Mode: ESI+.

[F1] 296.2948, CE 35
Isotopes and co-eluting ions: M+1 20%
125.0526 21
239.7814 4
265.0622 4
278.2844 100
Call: The ion is C19H38NO+. RT 2061 s.

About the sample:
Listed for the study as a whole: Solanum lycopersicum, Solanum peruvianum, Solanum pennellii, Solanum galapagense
Instrument: LTQ-FT (Thermo Fisher Scientific)
Sample: organism: Solanum habrochaites; cultivar: LA1777; tissue: fruit
Dataset: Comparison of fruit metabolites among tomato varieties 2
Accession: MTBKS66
